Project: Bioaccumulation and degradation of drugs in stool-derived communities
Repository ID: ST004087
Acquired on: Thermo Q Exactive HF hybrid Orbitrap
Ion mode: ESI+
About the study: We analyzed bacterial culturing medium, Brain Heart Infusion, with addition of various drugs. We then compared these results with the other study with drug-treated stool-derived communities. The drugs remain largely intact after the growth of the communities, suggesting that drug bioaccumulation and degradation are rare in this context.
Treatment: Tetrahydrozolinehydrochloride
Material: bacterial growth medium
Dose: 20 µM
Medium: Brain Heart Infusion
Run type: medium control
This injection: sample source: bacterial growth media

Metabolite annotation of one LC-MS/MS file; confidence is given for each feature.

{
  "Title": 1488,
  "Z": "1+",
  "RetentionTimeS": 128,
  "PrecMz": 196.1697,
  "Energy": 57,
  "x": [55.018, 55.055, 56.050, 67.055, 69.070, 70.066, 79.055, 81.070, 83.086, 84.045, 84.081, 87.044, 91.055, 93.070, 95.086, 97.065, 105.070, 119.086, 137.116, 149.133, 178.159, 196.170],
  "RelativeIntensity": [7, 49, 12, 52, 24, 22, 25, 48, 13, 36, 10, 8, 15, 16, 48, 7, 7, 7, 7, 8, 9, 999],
  "annotation": ["C3H3O+", "C4H7+", "C3H6N+", "C5H7+", "C5H9+", "C4H8N+", "C6H7+", "C6H9+", "C6H11+", "C4H6NO+", "C5H10N+", "", "C7H7+", "C7H9+", "C7H11+", "C6H9O+ (C6H13N lost)", "C8H9+ (C4H13NO lost)", "C9H11+ (C3H11NO lost)", "", "C11H17+ (CH5NO lost)", "C12H20N+ (H2O lost)", "C12H22NO+ precursor"]
}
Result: Likely formula C12H21NO ([M+H]+, ion C12H22NO+).
Possible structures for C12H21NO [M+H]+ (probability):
  5-[(E)-oct-1-enyl]pyrrolidin-2-one, CCCCCCC=CC1CCC(=O)N1 (0.16)
  something else (0.84)

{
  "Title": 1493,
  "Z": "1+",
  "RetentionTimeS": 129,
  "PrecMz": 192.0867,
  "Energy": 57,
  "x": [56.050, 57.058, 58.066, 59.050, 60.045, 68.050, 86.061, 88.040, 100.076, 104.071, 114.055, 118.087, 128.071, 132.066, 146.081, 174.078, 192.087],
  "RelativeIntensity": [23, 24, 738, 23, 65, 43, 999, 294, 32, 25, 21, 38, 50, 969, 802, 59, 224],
  "annotation": ["", "", "C3H8N+", "", "C2H6NO+", "C4H6N+", "C4H8NO+", "C3H6NO2+", "", "", "", "", "C6H10NO2+ (CH2O2 + H2O lost)", "C5H10NO3+ (C2H4O2 lost)", "C6H12NO3+ (CH2O2 lost)", "", "C7H14NO5+ precursor"]
}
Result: Likely formula C7H13NO5 ([M+H]+, ion C7H14NO5+).
Possible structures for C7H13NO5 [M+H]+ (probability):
  CC(CC(=O)O)NC(CO)C(=O)O (0.21)
  COC(=O)C(C)NC(CO)C(=O)O (in silico) (0.06)
  something else (0.73)

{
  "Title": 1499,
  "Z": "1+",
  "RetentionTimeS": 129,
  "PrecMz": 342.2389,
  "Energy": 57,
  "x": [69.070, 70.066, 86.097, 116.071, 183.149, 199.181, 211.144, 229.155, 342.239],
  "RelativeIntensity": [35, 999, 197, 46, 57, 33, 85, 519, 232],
  "annotation": ["C5H9+", "C4H8N+", "C5H12N+", "C5H10NO2+", "C10H19N2O+", "", "C11H19N2O2+", "C11H21N2O3+", "C17H32N3O4+ precursor"]
}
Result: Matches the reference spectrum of diprotin A. Formula C17H31N3O4, ion [M+H]+, structure C1CCN(C(=O)C(N)C(C)CC)C1C(=O)NC(C(=O)O)C(C)CC. Regioisomers cannot be ruled out by MS2.

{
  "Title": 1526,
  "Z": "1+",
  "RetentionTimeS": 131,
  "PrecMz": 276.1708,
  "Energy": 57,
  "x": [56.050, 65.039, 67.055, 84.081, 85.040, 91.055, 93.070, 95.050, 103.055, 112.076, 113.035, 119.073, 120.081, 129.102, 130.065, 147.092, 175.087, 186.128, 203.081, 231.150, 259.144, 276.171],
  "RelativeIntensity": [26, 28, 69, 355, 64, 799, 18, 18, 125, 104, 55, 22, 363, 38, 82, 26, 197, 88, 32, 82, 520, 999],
  "annotation": ["", "", "C5H7+", "C5H10N+", "C3H5N2O+", "C7H7+", "", "", "C8H7+", "C6H10NO+", "C4H5N2O2+", "", "C8H10N+", "C6H13N2O+", "C9H8N+", "", "C10H11N2O+", "C13H16N+ (C2H6N2O2 lost)", "", "C14H19N2O+ (CH3NO lost)", "C15H19N2O2+ (NH3 lost)", "C15H22N3O2+ precursor"]
}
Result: Likely formula C15H21N3O2 ([M+H]+, ion C15H22N3O2+). Likely class: Carboxylic acids and derivatives.
Possible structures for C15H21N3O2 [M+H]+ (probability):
  3-(4-aminobutyl)-6-benzylpiperazine-2,5-dione, NCCCCC1NC(=O)C(Cc2ccccc2)NC1=O (0.17)
  CC(C)(N)CC1NC(=O)C(Cc2ccccc2)NC1=O (in silico) (0.05)
  something else (0.78)

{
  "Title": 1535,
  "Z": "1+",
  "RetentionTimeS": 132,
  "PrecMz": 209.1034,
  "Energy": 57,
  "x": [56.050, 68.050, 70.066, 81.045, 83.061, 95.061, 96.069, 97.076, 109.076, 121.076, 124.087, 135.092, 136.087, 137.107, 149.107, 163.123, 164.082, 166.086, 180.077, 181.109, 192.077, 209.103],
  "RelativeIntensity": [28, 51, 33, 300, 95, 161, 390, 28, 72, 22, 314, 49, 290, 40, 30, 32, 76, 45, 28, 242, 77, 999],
  "annotation": ["C3H6N+", "C4H6N+", "C4H8N+", "C4H5N2+", "C4H7N2+", "C5H7N2+", "", "C5H9N2+", "C6H9N2+", "C7H9N2+ (C2H4N2O2 lost)", "C6H10N3+ (C3H3NO2 lost)", "C8H11N2+ (CH2N2O2 lost)", "C7H10N3+ (C2H3NO2 lost)", "C8H13N2+ (CN2O2 lost)", "", "", "C8H10N3O+ (CH3NO lost)", "", "C8H10N3O2+ (CH3N lost)", "C8H13N4O+ (CO lost)", "C9H10N3O2+ (NH3 lost)", "C9H13N4O2+ precursor"]
}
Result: The ion is C9H13N4O2+. Possibly formed in the source.

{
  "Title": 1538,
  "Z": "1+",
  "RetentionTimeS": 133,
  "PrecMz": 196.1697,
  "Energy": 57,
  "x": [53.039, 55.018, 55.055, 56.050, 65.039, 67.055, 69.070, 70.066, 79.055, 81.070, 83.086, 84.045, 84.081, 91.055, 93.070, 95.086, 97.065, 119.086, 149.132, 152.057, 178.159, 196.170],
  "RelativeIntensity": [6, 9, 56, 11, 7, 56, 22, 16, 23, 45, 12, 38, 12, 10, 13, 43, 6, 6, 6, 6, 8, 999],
  "annotation": ["C4H5+", "C3H3O+", "C4H7+", "C3H6N+", "C5H5+", "C5H7+", "C5H9+", "C4H8N+", "C6H7+", "C6H9+", "C6H11+", "C4H6NO+", "C5H10N+", "C7H7+", "C7H9+", "C7H11+", "C6H9O+ (C6H13N lost)", "C9H11+ (C3H11NO lost)", "C11H17+ (CH5NO lost)", "", "C12H20N+ (H2O lost)", "C12H22NO+ precursor"]
}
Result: Likely formula C12H21NO ([M+H]+, ion C12H22NO+).
Possible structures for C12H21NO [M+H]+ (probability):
  5-[(E)-oct-1-enyl]pyrrolidin-2-one, CCCCCCC=CC1CCC(=O)N1 (0.16)
  something else (0.84)

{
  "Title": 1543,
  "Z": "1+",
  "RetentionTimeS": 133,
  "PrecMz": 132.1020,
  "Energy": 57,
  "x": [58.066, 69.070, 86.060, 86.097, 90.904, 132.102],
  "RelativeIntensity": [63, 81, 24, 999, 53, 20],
  "annotation": ["C3H8N+ (C3H6O2 lost)", "C5H9+ (CH5NO2 lost)", "", "C5H12N+ (CH2O2 lost)", "", "C6H14NO2+ precursor"]
}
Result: The ion is C6H14NO2+. Likely class: Carboxylic acids and derivatives.

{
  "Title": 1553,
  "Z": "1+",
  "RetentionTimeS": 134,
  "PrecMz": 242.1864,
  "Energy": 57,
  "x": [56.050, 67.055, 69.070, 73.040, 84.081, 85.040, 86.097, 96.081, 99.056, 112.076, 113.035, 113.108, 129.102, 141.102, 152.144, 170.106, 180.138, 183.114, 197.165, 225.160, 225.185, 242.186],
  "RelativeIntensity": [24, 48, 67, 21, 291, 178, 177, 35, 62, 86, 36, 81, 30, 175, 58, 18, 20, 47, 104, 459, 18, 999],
  "annotation": ["C3H6N+", "C5H7+", "C5H9+", "C2H5N2O+", "C5H10N+", "C3H5N2O+", "C5H12N+", "C6H10N+", "C4H7N2O+", "C6H10NO+", "C4H5N2O2+", "C6H13N2+", "C6H13N2O+", "C7H13N2O+", "C10H18N+ (C2H6N2O2 lost)", "", "C11H18NO+ (CH6N2O lost)", "C9H15N2O2+ (C3H9N lost)", "C11H21N2O+ (CH3NO lost)", "C12H21N2O2+ (NH3 lost)", "", "C12H24N3O2+ precursor"]
}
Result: The ion is C12H24N3O2+.

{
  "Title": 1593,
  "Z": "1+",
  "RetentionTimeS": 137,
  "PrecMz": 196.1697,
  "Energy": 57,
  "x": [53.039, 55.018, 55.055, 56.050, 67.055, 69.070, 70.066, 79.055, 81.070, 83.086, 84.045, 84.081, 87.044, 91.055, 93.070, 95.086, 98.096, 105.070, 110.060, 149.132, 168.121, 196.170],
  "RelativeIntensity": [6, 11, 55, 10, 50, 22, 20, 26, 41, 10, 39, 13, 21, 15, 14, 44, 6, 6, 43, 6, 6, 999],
  "annotation": ["C4H5+", "C3H3O+", "C4H7+", "C3H6N+", "C5H7+", "C5H9+", "C4H8N+", "C6H7+", "C6H9+", "C6H11+", "C4H6NO+", "C5H10N+", "", "C7H7+", "C7H9+", "C7H11+", "C6H12N+ (C6H10O lost)", "C8H9+ (C4H13NO lost)", "C6H8NO+ (C6H14 lost)", "C11H17+ (CH5NO lost)", "", "C12H22NO+ precursor"]
}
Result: The ion is C12H22NO+.

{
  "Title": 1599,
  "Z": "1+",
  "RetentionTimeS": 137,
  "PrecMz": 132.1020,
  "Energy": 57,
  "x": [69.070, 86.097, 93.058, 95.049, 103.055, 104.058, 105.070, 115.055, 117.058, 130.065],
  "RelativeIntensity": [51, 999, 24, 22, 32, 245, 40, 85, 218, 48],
  "annotation": ["C5H9+ (CH5NO2 lost)", "C5H12N+ (CH2O2 lost)", "", "", "", "", "", "", "", ""]
}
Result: Likely formula C6H13NO2 ([M+H]+, ion C6H14NO2+).
Possible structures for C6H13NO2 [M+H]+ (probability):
  Isoleucine, CCC(C)C(N)C(=O)O (0.31)
  Leucine, CC(C)CC(N)C(=O)O (0.05)
  something else (0.64)

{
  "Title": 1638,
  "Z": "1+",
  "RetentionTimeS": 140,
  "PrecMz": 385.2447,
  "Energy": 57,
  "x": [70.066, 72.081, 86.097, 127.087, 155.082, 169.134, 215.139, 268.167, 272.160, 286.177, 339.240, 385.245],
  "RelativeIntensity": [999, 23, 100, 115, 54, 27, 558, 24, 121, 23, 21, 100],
  "annotation": ["C4H8N+", "", "C5H12N+", "C6H11N2O+", "C7H11N2O2+", "", "C10H19N2O3+", "", "C12H22N3O4+", "", "", "C18H33N4O5+ precursor"]
}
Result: Likely formula C18H32N4O5 ([M+H]+, ion C18H33N4O5+). Likely class: Polypeptides.
Possible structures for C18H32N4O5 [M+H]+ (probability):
  CC(C)CC(N)C(=O)NCC(=O)N1CCCC1C(=O)NC(C(=O)O)C(C)C (in silico) (0.11)
  CCC(C)C(N)C(=O)NCC(=O)N1CCCC1C(=O)NC(C(=O)O)C(C)C (in silico) (0.09)
  something else (0.80)

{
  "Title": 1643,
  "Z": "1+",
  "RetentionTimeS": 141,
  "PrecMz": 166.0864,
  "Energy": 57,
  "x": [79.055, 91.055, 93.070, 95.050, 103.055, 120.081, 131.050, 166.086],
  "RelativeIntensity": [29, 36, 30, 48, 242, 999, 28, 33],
  "annotation": ["C6H7+ (C3H5NO2 lost)", "C7H7+ (C2H5NO2 lost)", "C7H9+ (C2H3NO2 lost)", "C6H7O+ (C3H5NO lost)", "C8H7+ (CH5NO2 lost)", "C8H10N+ (CH2O2 lost)", "", "C9H12NO2+ precursor"]
}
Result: Neutral formula C9H11NO2 ([M+H]+); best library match Phenylalanine, SMILES O=C(O)C(N)Cc1ccccc1. Stereochemistry is not determined.

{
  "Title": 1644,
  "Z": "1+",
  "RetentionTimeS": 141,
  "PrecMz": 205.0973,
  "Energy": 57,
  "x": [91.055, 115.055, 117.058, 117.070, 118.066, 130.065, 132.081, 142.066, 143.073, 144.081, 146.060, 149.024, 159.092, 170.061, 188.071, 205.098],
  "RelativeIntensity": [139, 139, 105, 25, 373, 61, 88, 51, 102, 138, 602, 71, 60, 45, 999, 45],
  "annotation": ["C7H7+", "C9H7+ (C2H6N2O2 lost)", "C8H7N+•", "C9H9+ (C2H4N2O2 lost)", "C8H8N+ (piece *c1c[nH]c2ccccc12)", "C9H8N+ indolylmethyl (quinolinium)", "C9H10N+ (piece *Cc1c[nH]c2ccccc12)", "C10H8N+ (CH5NO2 lost)", "C10H9N+•", "C10H10N+ (CH3NO2 lost)", "C9H8NO+ (C2H5NO lost)", "", "C10H11N2+ tryptophan immonium", "C11H8NO+ (H2O + NH3 lost)", "C11H10NO2+ (NH3 lost)", "C11H13N2O2+ precursor"]
}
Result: Level 2: Tryptophan | C11H12N2O2 | [M+H]+ | NC(Cc1c[nH]c2ccccc12)C(=O)O

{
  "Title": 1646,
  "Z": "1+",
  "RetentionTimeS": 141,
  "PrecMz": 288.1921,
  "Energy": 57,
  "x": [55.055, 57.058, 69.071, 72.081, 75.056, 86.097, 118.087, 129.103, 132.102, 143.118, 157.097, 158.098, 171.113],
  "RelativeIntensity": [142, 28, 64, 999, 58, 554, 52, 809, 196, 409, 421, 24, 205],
  "annotation": ["C4H7+", "", "C5H9+", "C4H10N+", "C2H7N2O+", "C5H12N+", "C5H12NO2+", "C6H13N2O+", "C6H14NO2+", "C7H15N2O+", "C7H13N2O2+", "", "C8H15N2O2+"]
}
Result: Likely formula C13H25N3O4 ([M+H]+, ion C13H26N3O4+).
Possible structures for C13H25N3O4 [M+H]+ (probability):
  Gly-Val-Leu, CC(C)CC(NC(=O)C(NC(=O)CN)C(C)C)C(=O)O (0.32)
  Gly-Val-Ile, CCC(C)C(NC(=O)C(NC(=O)CN)C(C)C)C(=O)O (0.07)
  something else (0.61)

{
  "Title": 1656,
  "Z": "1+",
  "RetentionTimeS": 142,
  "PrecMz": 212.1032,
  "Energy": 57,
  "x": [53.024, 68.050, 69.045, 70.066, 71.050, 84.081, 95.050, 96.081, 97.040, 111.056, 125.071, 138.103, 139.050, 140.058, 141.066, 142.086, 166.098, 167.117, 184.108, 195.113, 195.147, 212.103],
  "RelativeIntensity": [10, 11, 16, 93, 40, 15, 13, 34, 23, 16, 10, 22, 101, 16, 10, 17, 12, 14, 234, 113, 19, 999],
  "annotation": ["", "C4H6N+", "C3H5N2+", "C4H8N+", "C4H7O+", "C5H10N+", "C6H7O+", "C6H10N+", "C4H5N2O+", "C5H7N2O+", "C6H9N2O+ (C3H5NO2 lost)", "C7H12N3+ (C2H2O3 lost)", "C6H7N2O2+ (C3H7NO lost)", "", "C6H9N2O2+ (C3H5NO lost)", "C7H12NO2+ (C2H2N2O lost)", "C8H12N3O+ (CH2O2 lost)", "", "C8H14N3O2+ (CO lost)", "", "", "C9H14N3O3+ precursor"]
}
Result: The ion is C9H14N3O3+.

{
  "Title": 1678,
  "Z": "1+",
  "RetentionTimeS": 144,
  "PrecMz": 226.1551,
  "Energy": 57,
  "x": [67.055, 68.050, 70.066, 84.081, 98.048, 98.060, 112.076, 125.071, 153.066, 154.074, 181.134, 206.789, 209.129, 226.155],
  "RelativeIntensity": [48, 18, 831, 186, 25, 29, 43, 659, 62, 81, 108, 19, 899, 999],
  "annotation": ["C5H7+", "", "C4H8N+", "C5H10N+", "", "", "C6H10NO+", "C6H9N2O+", "C7H9N2O2+ (C4H11N lost)", "", "C10H17N2O+ (CH3NO lost)", "", "C11H17N2O2+ (NH3 lost)", "C11H20N3O2+ precursor"]
}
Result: Likely formula C11H19N3O2 ([M+H]+, ion C11H20N3O2+). Likely class: Carboxylic acids and derivatives.
Possible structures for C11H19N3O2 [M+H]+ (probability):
  NCCCCC1NC(=O)C2CCCN2C1=O (0.30)
  something else (0.70)

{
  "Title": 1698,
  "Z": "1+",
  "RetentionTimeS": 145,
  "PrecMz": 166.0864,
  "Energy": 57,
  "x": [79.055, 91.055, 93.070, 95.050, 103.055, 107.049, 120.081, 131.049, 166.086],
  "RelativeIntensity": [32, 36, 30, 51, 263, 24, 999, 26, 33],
  "annotation": ["C6H7+ (C3H5NO2 lost)", "C7H7+ (C2H5NO2 lost)", "C7H9+ (C2H3NO2 lost)", "C6H7O+ (C3H5NO lost)", "C8H7+ (CH5NO2 lost)", "C7H7O+ (C2H5NO lost)", "C8H10N+ (CH2O2 lost)", "", "C9H12NO2+ precursor"]
}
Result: C9H11NO2, seen as [M+H]+. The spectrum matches Phenylalanine, NC(Cc1ccccc1)C(=O)O (MSI level 2). Isomers are not excluded.

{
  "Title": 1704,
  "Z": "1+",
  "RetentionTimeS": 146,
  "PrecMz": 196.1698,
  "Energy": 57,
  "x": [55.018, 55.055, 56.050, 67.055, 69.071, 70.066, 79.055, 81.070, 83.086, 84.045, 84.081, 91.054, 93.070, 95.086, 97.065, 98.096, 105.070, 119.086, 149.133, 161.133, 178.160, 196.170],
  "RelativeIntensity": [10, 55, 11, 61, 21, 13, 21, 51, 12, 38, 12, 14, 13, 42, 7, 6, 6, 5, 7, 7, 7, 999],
  "annotation": ["C3H3O+", "C4H7+", "C3H6N+", "C5H7+", "C5H9+", "C4H8N+", "C6H7+", "C6H9+", "C6H11+", "C4H6NO+", "C5H10N+", "C7H7+", "C7H9+", "C7H11+", "C6H9O+ (C6H13N lost)", "C6H12N+ (C6H10O lost)", "C8H9+ (C4H13NO lost)", "C9H11+ (C3H11NO lost)", "C11H17+ (CH5NO lost)", "C12H17+ (H2O + NH3 lost)", "C12H20N+ (H2O lost)", "C12H22NO+ precursor"]
}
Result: Likely formula C12H21NO ([M+H]+, ion C12H22NO+).
Possible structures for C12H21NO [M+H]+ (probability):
  5-[(E)-oct-1-enyl]pyrrolidin-2-one, CCCCCCC=CC1CCC(=O)N1 (0.16)
  something else (0.84)

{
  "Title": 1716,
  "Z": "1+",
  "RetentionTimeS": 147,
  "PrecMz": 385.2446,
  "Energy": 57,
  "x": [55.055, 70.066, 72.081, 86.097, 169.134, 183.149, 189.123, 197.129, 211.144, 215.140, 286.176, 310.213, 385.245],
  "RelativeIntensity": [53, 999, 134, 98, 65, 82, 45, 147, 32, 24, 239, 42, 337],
  "annotation": ["C4H7+", "C4H8N+", "C4H10N+", "C5H12N+", "C9H17N2O+", "C10H19N2O+", "C8H17N2O3+", "C10H17N2O2+", "", "", "C13H24N3O4+ (C5H9NO lost)", "C16H28N3O3+ (C2H5NO2 lost)", "C18H33N4O5+ precursor"]
}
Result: Likely formula C18H32N4O5 ([M+H]+, ion C18H33N4O5+). Likely class: Polypeptides.
Possible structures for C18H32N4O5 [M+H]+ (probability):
  CC(C)CC(NC(=O)C1CCCN1C(=O)C(N)C(C)C)C(=O)NCC(=O)O (in silico) (0.14)
  CCC(C)C(NC(=O)C1CCCN1C(=O)C(N)C(C)C)C(=O)NCC(=O)O (in silico) (0.05)
  something else (0.81)

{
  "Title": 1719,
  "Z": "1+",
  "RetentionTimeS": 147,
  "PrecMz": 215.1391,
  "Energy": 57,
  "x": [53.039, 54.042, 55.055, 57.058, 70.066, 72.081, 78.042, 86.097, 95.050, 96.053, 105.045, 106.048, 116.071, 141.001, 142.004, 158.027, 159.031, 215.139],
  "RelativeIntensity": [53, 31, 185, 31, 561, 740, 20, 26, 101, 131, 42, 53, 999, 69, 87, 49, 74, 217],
  "annotation": ["", "", "C4H7+", "", "C4H8N+", "C4H10N+", "", "C5H12N+", "", "", "", "", "C5H10NO2+ (C5H9NO lost)", "", "", "", "", "C10H19N2O3+ precursor"]
}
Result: Formula C10H18N2O3, ion [M+H]+. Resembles Valylproline (CC(C)C(N)C(=O)N1CCCC1C(=O)O) but not peak for peak; possibly an isomer.

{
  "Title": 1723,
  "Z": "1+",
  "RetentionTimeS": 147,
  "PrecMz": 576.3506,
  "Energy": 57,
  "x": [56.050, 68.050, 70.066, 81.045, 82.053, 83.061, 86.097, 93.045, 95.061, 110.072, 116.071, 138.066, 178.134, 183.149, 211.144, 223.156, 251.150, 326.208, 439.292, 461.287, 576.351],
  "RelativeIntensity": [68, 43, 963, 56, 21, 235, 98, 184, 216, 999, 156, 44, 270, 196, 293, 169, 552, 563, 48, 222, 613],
  "annotation": ["C3H6N+", "C4H6N+", "C4H8N+", "C4H5N2+", "", "C4H7N2+", "C5H12N+", "C5H5N2+", "C5H7N2+", "C5H8N3+", "C5H10NO2+", "C6H8N3O+", "C10H16N3+", "C10H19N2O+", "C11H19N2O2+", "C11H19N4O+", "", "C16H28N3O4+", "C22H39N4O5+", "", "C28H46N7O6+ precursor"]
}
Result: Likely formula C28H45N7O6 ([M+H]+, ion C28H46N7O6+).
Possible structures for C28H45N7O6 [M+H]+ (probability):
  CC(C)CC(NC(=O)C1CCCN1C(=O)C(CC(C)C)NC(=O)C(N)Cc1cnc[nH]1)C(=O)N1CCCC1C(=O)O (0.30)
  CC(C)CC(N)C(=O)NC(Cc1cnc[nH]1)C(=O)N1CCCC1C(=O)NC(CC(C)C)C(=O)N1CCCC1C(=O)O (in silico) (0.04)
  something else (0.66)

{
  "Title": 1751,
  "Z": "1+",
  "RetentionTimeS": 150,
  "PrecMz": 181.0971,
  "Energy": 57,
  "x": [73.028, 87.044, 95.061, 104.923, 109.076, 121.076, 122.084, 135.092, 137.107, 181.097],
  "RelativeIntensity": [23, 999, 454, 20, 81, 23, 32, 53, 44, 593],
  "annotation": ["", "C4H7O2+ (C5H6N2 lost)", "C5H7N2+ (C4H6O2 lost)", "", "C6H9N2+ (C3H4O2 lost)", "", "", "C8H11N2+ (CH2O2 lost)", "C8H13N2+ (CO2 lost)", "C9H13N2O2+ precursor"]
}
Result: The ion is C9H13N2O2+.

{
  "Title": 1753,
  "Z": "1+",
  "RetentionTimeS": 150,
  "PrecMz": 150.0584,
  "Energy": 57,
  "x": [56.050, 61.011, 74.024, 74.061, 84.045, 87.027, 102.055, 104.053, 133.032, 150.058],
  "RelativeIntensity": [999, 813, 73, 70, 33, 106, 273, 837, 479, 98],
  "annotation": ["C3H6N+ (C2H6O2S lost)", "C2H5S+ (C3H7NO2 lost)", "C2H4NO2+ (C3H8S lost)", "C3H8NO+ (C2H4OS lost)", "C4H6NO+ (CH6OS lost)", "C4H7S+ (CH5NO2 lost)", "C4H8NO2+ (CH4S lost)", "C4H10NS+ (CH2O2 lost)", "C5H9O2S+ (NH3 lost)", "C5H12NO2S+ precursor"]
}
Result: [M+H]+ of Methionine (C5H11NO2S); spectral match. CSCCC(N)C(=O)O Regioisomers cannot be ruled out by MS2.

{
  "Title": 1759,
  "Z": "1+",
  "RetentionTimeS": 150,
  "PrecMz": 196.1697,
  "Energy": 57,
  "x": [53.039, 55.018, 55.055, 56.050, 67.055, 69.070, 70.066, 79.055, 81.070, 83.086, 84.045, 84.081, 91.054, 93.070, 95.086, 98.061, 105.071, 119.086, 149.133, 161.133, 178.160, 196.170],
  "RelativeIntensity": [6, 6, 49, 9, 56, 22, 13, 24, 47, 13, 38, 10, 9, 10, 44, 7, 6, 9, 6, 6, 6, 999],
  "annotation": ["C4H5+", "C3H3O+", "C4H7+", "C3H6N+", "C5H7+", "C5H9+", "C4H8N+", "C6H7+", "C6H9+", "C6H11+", "C4H6NO+", "C5H10N+", "C7H7+", "C7H9+", "C7H11+", "C5H8NO+ (C7H14 lost)", "C8H9+ (C4H13NO lost)", "C9H11+ (C3H11NO lost)", "C11H17+ (CH5NO lost)", "C12H17+ (H2O + NH3 lost)", "C12H20N+ (H2O lost)", "C12H22NO+ precursor"]
}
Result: Likely formula C12H21NO ([M+H]+, ion C12H22NO+).
Possible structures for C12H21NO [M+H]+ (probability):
  5-[(E)-oct-1-enyl]pyrrolidin-2-one, CCCCCCC=CC1CCC(=O)N1 (0.16)
  something else (0.84)

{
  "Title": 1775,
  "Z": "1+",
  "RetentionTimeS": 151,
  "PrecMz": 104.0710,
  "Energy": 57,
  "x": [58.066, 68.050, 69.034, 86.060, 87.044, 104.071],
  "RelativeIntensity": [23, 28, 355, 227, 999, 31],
  "annotation": ["", "", "C4H5O+ (H2O + NH3 lost)", "C4H8NO+ (H2O lost)", "C4H7O2+ (NH3 lost)", "C4H10NO2+ precursor"]
}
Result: Likely formula C4H9NO2 ([M+H]+, ion C4H10NO2+).
Possible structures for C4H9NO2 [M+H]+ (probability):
  gamma-Aminobutyric acid, NCCCC(=O)O (0.37)
  something else (0.63)
